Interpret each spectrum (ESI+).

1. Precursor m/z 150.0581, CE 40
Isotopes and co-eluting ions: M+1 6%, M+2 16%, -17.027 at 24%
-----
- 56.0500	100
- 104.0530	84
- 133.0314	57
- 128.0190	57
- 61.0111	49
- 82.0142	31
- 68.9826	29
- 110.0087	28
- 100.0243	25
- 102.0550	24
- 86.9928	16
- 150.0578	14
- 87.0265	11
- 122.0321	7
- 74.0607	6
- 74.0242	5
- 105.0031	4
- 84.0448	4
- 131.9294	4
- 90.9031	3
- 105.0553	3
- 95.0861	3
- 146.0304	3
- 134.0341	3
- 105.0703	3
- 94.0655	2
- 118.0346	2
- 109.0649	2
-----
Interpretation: [M+H]+ of C5H11NO2S: Methionine, CSCCC(N)C(=O)O. Likely class: Carboxylic acids and derivatives. RT 56 s.
Structure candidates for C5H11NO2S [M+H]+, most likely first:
Methionine, CSCCC(N)C(=O)O, p=91%
not listed, p=9%
Annotated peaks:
56.0500 C3H6N+ (C2H6O2S lost)
61.0111 C2H5S+ (C3H7NO2 lost)
74.0242 C2H4NO2+ (C3H8S lost)
74.0607 C3H8NO+ (C2H4OS lost)
84.0448 C4H6NO+ (CH6OS lost)
87.0265 C4H7S+ (CH5NO2 lost)
102.0550 C4H8NO2+ (CH4S lost)
104.0530 C4H10NS+ (CH2O2 lost)
133.0314 C5H9O2S+ (NH3 lost)
150.0578 precursor

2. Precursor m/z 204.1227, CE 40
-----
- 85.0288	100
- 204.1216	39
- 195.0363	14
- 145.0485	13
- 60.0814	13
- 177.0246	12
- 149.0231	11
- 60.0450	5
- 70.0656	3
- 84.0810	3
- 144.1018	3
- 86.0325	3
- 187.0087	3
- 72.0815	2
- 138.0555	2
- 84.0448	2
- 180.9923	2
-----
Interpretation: Composition C9H18NO4+; not identified further. RT 56 s.
Annotated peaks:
60.0450 C2H6NO+
60.0814 C3H10N+
85.0288 C4H5O2+
204.1216 precursor

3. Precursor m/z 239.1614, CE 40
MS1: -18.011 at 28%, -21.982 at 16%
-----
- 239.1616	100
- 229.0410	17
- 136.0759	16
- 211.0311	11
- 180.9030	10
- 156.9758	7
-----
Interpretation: Unassigned. RT 56 s.

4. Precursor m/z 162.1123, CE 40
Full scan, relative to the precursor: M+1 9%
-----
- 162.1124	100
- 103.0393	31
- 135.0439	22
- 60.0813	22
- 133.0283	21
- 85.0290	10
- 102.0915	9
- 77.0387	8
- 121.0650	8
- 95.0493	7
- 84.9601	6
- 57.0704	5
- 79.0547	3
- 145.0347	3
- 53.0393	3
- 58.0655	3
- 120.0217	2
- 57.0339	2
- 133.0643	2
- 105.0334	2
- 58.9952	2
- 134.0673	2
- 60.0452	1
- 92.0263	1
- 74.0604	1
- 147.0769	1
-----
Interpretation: Composition C7H16NO3+; not identified further. Likely class: Organonitrogen compounds. RT 57 s.
Annotated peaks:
53.0393 C4H5+
57.0339 C3H5O+
57.0704 C4H9+
58.0655 C3H8N+
60.0452 C2H6NO+
60.0813 C3H10N+
77.0387 C6H5+ (CH11NO3 lost)
79.0547 C6H7+ (CH9NO3 lost)
85.0290 C4H5O2+ (C3H11NO lost)
95.0493 C6H7O+ (CH9NO2 lost)
102.0915 C5H12NO+ (C2H4O2 lost)
103.0393 C4H7O3+ (C3H9N lost)
162.1124 precursor

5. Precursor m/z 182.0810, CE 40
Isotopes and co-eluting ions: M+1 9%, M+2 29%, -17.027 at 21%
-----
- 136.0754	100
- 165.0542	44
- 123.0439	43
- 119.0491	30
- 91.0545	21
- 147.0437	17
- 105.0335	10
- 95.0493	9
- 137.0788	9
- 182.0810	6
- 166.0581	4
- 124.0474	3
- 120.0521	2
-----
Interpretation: Composition C9H12NO3+; not identified further. Likely class: Carboxylic acids and derivatives. RT 57 s.
Annotated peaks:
91.0545 C7H7+ (C2H5NO3 lost)
95.0493 C6H7O+ (C3H5NO2 lost)
105.0335 C7H5O+ (C2H7NO2 lost)
119.0491 C8H7O+ (CH5NO2 lost)
123.0439 C7H7O2+ (C2H5NO lost)
136.0754 C8H10NO+ (CH2O2 lost)
147.0437 C9H7O2+ (H2O + NH3 lost)
165.0542 C9H9O3+ (NH3 lost)
182.0810 precursor

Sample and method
Source: Homo sapiens
Mass spectrometer: Thermo Orbitrap Exploris 120
Preparation in this study: 10 uL whole blood extracted with 90 uL cold 5:3:2 methanol:acetonitrile:water, vortexed, centrifuged; positive mode dried and resuspended in 0.1% formic acid. C18 reversed phase LC, Orbitrap full MS 65-975 m/z, 120,000 resolution.
Method: positive ion mode, C18
Material: whole blood
Run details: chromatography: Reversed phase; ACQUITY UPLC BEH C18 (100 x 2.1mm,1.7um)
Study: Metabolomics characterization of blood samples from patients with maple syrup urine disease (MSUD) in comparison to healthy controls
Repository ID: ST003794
